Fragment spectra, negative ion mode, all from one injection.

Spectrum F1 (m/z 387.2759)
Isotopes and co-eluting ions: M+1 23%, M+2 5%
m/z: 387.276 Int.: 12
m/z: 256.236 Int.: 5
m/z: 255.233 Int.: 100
C21H39O6-; most likely C21H40O6 as [M-H]-. No structure assigned. Estimated probability 0.89. Eluted at 359 s. Collision energy 28.

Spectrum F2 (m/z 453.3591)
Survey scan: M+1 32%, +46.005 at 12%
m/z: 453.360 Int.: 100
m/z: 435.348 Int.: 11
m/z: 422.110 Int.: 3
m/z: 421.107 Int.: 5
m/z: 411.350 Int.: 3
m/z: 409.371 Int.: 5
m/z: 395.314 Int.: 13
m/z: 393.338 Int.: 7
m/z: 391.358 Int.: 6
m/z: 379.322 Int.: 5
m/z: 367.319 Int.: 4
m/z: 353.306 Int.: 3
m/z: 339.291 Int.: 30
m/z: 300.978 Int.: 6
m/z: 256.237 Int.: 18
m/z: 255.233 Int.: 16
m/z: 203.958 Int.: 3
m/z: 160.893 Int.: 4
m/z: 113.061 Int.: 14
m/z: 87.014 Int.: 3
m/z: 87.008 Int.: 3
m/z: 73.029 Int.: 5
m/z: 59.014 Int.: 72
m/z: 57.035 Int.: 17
The ion is C27H49O5-. Estimated probability 0.98. Eluted at 360 s. Collision energy 28.

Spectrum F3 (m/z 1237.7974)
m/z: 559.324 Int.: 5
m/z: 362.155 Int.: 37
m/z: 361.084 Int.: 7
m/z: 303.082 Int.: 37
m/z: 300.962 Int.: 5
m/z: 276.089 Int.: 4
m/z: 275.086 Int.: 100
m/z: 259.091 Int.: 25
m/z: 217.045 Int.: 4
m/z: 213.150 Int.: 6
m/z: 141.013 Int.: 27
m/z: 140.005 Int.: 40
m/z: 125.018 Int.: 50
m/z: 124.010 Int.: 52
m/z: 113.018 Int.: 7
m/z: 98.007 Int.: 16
No annotation. Eluted at 361 s. Collision energy 28.

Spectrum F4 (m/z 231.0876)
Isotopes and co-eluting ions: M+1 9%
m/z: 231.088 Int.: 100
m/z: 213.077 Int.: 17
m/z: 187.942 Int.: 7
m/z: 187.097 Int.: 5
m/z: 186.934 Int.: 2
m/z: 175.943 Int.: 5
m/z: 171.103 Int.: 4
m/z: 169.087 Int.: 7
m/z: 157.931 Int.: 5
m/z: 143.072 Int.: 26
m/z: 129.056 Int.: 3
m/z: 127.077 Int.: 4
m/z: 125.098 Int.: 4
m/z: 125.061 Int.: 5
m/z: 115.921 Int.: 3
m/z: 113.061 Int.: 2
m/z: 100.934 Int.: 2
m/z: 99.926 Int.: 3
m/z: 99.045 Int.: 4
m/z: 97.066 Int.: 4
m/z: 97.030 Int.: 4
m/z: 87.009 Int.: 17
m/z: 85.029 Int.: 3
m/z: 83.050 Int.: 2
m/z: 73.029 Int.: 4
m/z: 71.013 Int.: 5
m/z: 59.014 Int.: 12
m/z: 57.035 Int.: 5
The ion is C10H15O6-. Estimated probability 0.99. Eluted at 360 s. Collision energy 28.

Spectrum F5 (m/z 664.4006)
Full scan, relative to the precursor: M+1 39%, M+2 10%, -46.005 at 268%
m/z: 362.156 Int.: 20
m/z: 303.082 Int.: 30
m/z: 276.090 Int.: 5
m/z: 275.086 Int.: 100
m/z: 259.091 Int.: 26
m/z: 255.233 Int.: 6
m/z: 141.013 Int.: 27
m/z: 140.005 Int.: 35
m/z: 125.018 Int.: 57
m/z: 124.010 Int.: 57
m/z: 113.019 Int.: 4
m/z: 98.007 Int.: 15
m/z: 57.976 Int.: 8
No annotation. Eluted at 359 s. Collision energy 28.

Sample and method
Source: Mus musculus
Instrument: Thermo Q Exactive HF hybrid Orbitrap
Study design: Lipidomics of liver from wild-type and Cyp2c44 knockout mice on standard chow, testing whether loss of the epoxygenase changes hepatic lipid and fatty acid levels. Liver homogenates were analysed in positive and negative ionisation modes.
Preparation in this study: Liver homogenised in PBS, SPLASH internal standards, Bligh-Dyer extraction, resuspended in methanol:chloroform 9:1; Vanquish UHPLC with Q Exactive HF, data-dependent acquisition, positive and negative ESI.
Material: liver
Medium: standard chow diet
Title: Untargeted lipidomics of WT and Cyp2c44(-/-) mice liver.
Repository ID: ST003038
